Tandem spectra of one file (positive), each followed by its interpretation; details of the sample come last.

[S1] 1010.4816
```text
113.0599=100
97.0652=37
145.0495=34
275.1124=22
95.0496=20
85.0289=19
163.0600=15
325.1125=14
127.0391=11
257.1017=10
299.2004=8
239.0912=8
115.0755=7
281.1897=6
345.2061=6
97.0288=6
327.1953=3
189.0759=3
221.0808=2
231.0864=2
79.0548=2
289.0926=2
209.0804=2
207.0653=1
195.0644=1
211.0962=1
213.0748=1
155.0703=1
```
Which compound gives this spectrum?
Ion C46H76NO23+, likely [M+NH4]+ of C46H72O23; structure open. Confidence 0.95. RT 299 s.
Peak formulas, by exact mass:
85.0289: C4H5O2+
95.0496: C6H7O+
97.0288: C5H5O2+
97.0652: C6H9O+
113.0599: C6H9O2+
115.0755: C6H11O2+
163.0600: C6H11O5+
239.0912: C12H15O5+
257.1017: C12H17O6+
275.1124: C12H19O7+
281.1897: C20H25O+
299.2004: C20H27O2+
325.1125: C12H21O10+
345.2061: C21H29O4+

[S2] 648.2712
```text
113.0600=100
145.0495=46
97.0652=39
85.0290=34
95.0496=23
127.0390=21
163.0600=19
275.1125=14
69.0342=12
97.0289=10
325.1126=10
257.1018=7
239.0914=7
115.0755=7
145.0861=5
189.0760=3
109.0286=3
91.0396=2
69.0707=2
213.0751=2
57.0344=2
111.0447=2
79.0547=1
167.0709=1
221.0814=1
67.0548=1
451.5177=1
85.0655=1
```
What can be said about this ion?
Ion C25H46NO18+, likely [M+NH4]+ of C25H42O18; structure open. Confidence 0.99. RT 300 s.
Peak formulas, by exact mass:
69.0342: C4H5O+
85.0290: C4H5O2+
95.0496: C6H7O+
97.0289: C5H5O2+
97.0652: C6H9O+
113.0600: C6H9O2+
115.0755: C6H11O2+
145.0861: C7H13O3+
163.0600: C6H11O5+
239.0914: C12H15O5+
257.1018: C12H17O6+
275.1125: C12H19O7+
325.1126: C12H21O10+

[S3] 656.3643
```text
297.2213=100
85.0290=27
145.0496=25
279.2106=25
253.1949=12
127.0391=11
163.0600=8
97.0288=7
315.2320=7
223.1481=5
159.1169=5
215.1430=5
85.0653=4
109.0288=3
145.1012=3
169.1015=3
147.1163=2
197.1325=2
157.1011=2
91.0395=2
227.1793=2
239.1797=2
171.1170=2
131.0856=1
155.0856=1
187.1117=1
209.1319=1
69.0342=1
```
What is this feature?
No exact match. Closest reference: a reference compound, CC12CCC(OC3OC(CO)C(O)C(OC4OC(CO)C(O)C(O)C4O)C3O)CC1=CCC1C2CCC2(C)C(=C3COC(=O)C3)CCC12O ([M+NH4]+ 714.3695), shifted by -58.0055 (-C2H2O2). Likely C33H50O12, observed as [M+NH4]+. The link is tentative. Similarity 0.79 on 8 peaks. RT 300 s.
Peak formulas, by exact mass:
69.0342: C4H5O+
85.0290: C4H5O2+
97.0288: C5H5O2+
163.0600: C6H11O5+
279.2106: C21H27+
297.2213: C21H29O+

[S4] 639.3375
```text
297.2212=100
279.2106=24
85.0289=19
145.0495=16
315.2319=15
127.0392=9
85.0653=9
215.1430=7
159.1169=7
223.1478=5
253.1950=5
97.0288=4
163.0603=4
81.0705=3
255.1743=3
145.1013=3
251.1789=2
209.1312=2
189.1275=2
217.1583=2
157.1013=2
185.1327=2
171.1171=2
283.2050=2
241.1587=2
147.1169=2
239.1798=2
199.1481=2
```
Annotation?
Ion formula C33H51O12+; adduct and structure open. Confidence 0.94. RT 301 s.
Peak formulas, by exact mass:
85.0289: C4H5O2+
85.0653: C5H9O+
97.0288: C5H5O2+
159.1169: C12H15+
215.1430: C15H19O+
223.1478: C17H19+
253.1950: C19H25+
279.2106: C21H27+
297.2212: C21H29O+
315.2319: C21H31O2+

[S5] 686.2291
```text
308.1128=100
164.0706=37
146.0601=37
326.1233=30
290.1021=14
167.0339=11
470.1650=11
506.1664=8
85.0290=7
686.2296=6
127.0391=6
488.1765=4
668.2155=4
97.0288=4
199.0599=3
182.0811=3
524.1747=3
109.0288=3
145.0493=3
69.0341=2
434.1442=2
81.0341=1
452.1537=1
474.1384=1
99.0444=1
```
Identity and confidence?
Ion formula C30H40NO17+; adduct and structure open. Confidence 0.96. RT 301 s.
Peak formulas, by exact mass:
85.0290: C4H5O2+
146.0601: C9H8NO+
164.0706: C9H10NO2+
167.0339: C8H7O4+
290.1021: C15H16NO5+
308.1128: C15H18NO6+
326.1233: C15H20NO7+
470.1650: C21H28NO11+
506.1664: C24H28NO11+
686.2296: precursor

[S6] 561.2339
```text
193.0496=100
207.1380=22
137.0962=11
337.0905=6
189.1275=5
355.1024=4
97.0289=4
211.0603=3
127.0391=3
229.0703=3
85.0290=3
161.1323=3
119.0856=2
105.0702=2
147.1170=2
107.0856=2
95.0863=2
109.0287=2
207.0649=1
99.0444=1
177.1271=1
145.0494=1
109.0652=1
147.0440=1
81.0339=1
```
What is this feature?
Ion formula C29H37O11+; adduct and structure open. Confidence 1.00. RT 304 s.
Peak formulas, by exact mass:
137.0962: C9H13O+
189.1275: C13H17O+
193.0496: C10H9O4+
207.1380: C13H19O2+
337.0905: C16H17O8+
355.1024: C16H19O9+

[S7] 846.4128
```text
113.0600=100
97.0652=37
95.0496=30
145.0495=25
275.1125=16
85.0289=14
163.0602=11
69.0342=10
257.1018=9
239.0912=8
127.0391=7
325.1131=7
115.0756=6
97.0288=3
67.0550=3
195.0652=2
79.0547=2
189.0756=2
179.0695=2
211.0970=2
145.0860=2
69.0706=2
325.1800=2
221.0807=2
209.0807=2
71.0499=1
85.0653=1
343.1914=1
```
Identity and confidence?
Ion C40H64NO18+, likely [M+NH4]+ of C40H60O18; structure open. Confidence 0.98. RT 304 s.
Peak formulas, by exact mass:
69.0342: C4H5O+
85.0289: C4H5O2+
95.0496: C6H7O+
97.0652: C6H9O+
113.0600: C6H9O2+
115.0756: C6H11O2+
163.0602: C6H11O5+
239.0912: C12H15O5+
257.1018: C12H17O6+
275.1125: C12H19O7+
325.1131: C12H21O10+

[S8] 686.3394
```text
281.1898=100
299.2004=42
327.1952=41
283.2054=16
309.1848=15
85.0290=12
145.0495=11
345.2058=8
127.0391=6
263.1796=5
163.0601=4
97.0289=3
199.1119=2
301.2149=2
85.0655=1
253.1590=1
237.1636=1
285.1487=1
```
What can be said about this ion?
Ion C33H52NO14+, likely [M+NH4]+ of C33H48O14; structure open. Confidence 0.98. RT 306 s.
Peak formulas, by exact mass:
85.0290: C4H5O2+
263.1796: C20H23+
281.1898: C20H25O+
283.2054: C20H27O+
299.2004: C20H27O2+
309.1848: C21H25O2+
327.1952: C21H27O3+
345.2058: C21H29O4+

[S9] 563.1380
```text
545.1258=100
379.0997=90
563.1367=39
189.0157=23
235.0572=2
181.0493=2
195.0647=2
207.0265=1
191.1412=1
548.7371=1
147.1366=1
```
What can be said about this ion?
Ion C24H28NaO14+, likely [M+Na]+ of C24H28O14; structure open. Confidence 0.99. RT 308 s.
Peak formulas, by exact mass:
189.0157: C8H6NaO4+
379.0997: C16H20NaO9+
545.1258: C24H26NaO13+ loss of H2O
563.1367: precursor

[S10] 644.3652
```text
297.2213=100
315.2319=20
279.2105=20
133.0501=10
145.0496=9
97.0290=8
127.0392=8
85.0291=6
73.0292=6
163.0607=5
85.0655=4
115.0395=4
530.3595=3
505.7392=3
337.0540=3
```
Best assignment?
Ion C32H54NO12+, likely [M+NH4]+ of C32H50O12; structure open. Confidence 0.98. RT 311 s.
Peak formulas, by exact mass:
73.0292: C3H5O2+
85.0291: C4H5O2+
85.0655: C5H9O+
97.0290: C5H5O2+
133.0501: C5H9O4+
163.0607: C6H11O5+
279.2105: C21H27+
297.2213: C21H29O+
315.2319: C21H31O2+

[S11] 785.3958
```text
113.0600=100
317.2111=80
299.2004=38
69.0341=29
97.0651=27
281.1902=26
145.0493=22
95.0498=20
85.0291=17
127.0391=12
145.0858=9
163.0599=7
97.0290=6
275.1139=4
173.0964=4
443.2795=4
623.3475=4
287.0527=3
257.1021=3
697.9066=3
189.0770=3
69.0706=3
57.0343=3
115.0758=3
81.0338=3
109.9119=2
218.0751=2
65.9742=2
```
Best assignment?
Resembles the [M+H]+ spectrum of Echujin (COC1CC(OC2CCC3(C)C(CCC4C3CCC3(C)C(C5=CC(=O)OC5)CCC43O)C2)OC(C)C1OC1OC(COC2OC(CO)C(O)C(O)C2O)C(O)C(O)C1O, m/z 843.4373); the precursor differs by -C3H6O. Formula C39H60O16, [M+H]+. The formula is firmer than the structure. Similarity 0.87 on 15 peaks. RT 312 s.
Peak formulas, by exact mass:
69.0341: C4H5O+
85.0291: C4H5O2+
95.0498: C6H7O+
97.0290: C5H5O2+
97.0651: C6H9O+
113.0600: C6H9O2+
145.0858: C7H13O3+
163.0599: C6H11O5+
257.1021: C12H17O6+
275.1139: C12H19O7+
281.1902: C20H25O+
299.2004: C20H27O2+
317.2111: C20H29O3+

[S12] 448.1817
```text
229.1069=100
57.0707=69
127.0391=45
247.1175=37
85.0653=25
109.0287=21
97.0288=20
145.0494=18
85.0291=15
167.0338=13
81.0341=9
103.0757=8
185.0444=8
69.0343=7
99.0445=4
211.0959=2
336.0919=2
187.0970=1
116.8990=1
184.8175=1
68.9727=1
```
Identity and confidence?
Ion C19H30NO11+, likely [M+NH4]+ of C19H26O11; structure open. Confidence 1.00. RT 312 s.
Peak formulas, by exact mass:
57.0707: C4H9+
69.0343: C4H5O+
81.0341: C5H5O+
85.0291: C4H5O2+
85.0653: C5H9O+
97.0288: C5H5O2+
99.0445: C5H7O2+
103.0757: C5H11O2+
109.0287: C6H5O2+
167.0338: C8H7O4+
185.0444: C8H9O5+
229.1069: C11H17O5+
247.1175: C11H19O6+

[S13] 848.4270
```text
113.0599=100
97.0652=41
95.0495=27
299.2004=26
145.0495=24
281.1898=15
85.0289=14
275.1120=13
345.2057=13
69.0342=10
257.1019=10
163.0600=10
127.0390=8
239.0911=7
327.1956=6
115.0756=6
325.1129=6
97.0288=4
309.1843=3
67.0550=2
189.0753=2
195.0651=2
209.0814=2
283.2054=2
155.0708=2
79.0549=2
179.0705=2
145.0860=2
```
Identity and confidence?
Ion C40H66NO18+, likely [M+NH4]+ of C40H62O18; structure open. Confidence 0.99. RT 312 s.
Peak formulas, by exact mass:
69.0342: C4H5O+
85.0289: C4H5O2+
95.0495: C6H7O+
97.0652: C6H9O+
113.0599: C6H9O2+
115.0756: C6H11O2+
163.0600: C6H11O5+
239.0911: C12H15O5+
257.1019: C12H17O6+
275.1120: C12H19O7+
281.1898: C20H25O+
299.2004: C20H27O2+
325.1129: C12H21O10+
327.1956: C21H27O3+
345.2057: C21H29O4+

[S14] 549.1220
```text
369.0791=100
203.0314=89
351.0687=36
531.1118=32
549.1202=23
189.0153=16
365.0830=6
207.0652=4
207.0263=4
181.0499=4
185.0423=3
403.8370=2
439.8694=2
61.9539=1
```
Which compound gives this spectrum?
Ion formula probably C23H26NaO14+. Confidence 0.64. RT 312 s.
Peak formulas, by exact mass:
189.0153: C8H6NaO4+
203.0314: C9H8NaO4+
207.0263: C8H8NaO5+
207.0652: C11H11O4+
351.0687: C14H16NaO9+
365.0830: C15H18NaO9+
369.0791: C14H18NaO10+
531.1118: C23H24NaO13+ loss of H2O
549.1202: precursor

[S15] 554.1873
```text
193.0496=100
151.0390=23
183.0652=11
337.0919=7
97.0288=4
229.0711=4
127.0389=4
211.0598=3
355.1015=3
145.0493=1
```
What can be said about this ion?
Ion C25H32NO13+, likely [M+NH4]+ of C25H28O13; structure open. Confidence 0.98. RT 313 s.
Candidates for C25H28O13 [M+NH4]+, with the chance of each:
COC(=O)c1ccc(OC2OC(COC(=O)C=Cc3cc(O)c(O)c(OC)c3)C(O)C(O)C2O)c(OC)c1 (in silico) (8%)
COC(=O)c1ccc(OC2OC(COC(=O)C=Cc3ccc(O)c(OC)c3O)C(O)C(O)C2O)c(OC)c1 (in silico) (3%)
other (89%)
Peak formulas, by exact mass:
97.0288: C5H5O2+
151.0390: C8H7O3+
183.0652: C9H11O4+
193.0496: C10H9O4+
337.0919: C16H17O8+

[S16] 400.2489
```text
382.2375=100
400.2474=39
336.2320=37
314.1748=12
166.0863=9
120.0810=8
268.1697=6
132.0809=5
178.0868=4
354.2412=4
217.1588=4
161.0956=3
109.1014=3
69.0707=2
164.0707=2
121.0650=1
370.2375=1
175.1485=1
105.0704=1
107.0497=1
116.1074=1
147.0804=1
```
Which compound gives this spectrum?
Ion C24H34NO4+, likely [M+H]+ of C24H33NO4; structure open. Confidence 0.95. RT 314 s.
Peak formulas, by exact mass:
120.0810: C8H10N+
132.0809: C9H10N+
166.0863: C9H12NO2+
178.0868: C10H12NO2+
268.1697: C18H22NO+
314.1748: C19H24NO3+ loss of C5H10O
336.2320: C23H30NO+ loss of CH2O2 + H2O
382.2375: C24H32NO3+ loss of H2O
400.2474: precursor

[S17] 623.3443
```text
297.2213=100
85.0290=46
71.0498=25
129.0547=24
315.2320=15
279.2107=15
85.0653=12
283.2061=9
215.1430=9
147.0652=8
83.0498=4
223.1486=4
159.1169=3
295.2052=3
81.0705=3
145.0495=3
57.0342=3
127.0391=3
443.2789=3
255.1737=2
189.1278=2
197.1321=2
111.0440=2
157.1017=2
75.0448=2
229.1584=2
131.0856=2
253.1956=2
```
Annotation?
Ion formula C33H51O11+; adduct and structure open. Confidence 0.98. RT 314 s.
Peak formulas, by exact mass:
71.0498: C4H7O+
83.0498: C5H7O+
85.0290: C4H5O2+
85.0653: C5H9O+
129.0547: C6H9O3+
147.0652: C6H11O4+
215.1430: C15H19O+
279.2107: C21H27+
283.2061: C20H27O+
297.2213: C21H29O+
315.2320: C21H31O2+

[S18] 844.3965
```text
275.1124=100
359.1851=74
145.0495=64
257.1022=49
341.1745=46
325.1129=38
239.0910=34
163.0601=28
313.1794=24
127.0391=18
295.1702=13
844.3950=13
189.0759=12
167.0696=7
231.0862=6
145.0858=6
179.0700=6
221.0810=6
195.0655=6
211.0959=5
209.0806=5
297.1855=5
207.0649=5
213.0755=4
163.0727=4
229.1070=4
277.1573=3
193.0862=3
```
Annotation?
Ion C40H62NO18+, likely [M+NH4]+ of C40H58O18; structure open. Confidence 0.99. RT 315 s.
Peak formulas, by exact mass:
145.0858: C7H13O3+
163.0601: C6H11O5+
167.0696: C9H11O3+
179.0700: C10H11O3+
189.0759: C8H13O5+
195.0655: C10H11O4+
207.0649: C11H11O4+
209.0806: C11H13O4+
211.0959: C11H15O4+
213.0755: C10H13O5+
221.0810: C12H13O4+
231.0862: C10H15O6+
239.0910: C12H15O5+
257.1022: C12H17O6+
275.1124: C12H19O7+
295.1702: C20H23O2+
297.1855: C20H25O2+
313.1794: C20H25O3+
325.1129: C12H21O10+
341.1745: C21H25O4+
359.1851: C21H27O5+
844.3950: precursor

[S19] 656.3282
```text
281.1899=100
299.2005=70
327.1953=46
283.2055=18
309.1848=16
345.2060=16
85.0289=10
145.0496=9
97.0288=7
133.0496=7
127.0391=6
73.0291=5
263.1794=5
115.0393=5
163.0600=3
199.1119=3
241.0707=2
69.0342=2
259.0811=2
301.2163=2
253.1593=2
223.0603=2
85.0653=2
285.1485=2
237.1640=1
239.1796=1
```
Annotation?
Ion C32H50NO13+, likely [M+NH4]+ of C32H46O13; structure open. Confidence 0.95. RT 317 s.
Peak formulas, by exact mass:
73.0291: C3H5O2+
85.0289: C4H5O2+
97.0288: C5H5O2+
115.0393: C5H7O3+
133.0496: C5H9O4+
263.1794: C20H23+
281.1899: C20H25O+
283.2055: C20H27O+
299.2005: C20H27O2+
309.1848: C21H25O2+
327.1953: C21H27O3+
345.2060: C21H29O4+

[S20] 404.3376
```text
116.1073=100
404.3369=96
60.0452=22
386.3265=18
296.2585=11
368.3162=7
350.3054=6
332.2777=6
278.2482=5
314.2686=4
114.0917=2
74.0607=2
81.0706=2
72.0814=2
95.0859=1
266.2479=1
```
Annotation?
Ion C22H46NO5+, likely [M+H]+ of C22H45NO5; structure open. Confidence 0.95. RT 319 s.
Peak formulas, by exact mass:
60.0452: C2H6NO+
116.1073: C6H14NO+
350.3054: C22H40NO2+ loss of 3 H2O
368.3162: C22H42NO3+ loss of 2 H2O
386.3265: C22H44NO4+ loss of H2O
404.3369: precursor

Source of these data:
Organism: Huernia zebrina
Instrument: Orbitrap Fusion
Study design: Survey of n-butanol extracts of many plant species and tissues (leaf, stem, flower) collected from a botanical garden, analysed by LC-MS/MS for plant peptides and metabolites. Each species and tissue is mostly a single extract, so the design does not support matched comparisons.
Setting: botanical garden, adult live plants
Material: leaf
Dataset: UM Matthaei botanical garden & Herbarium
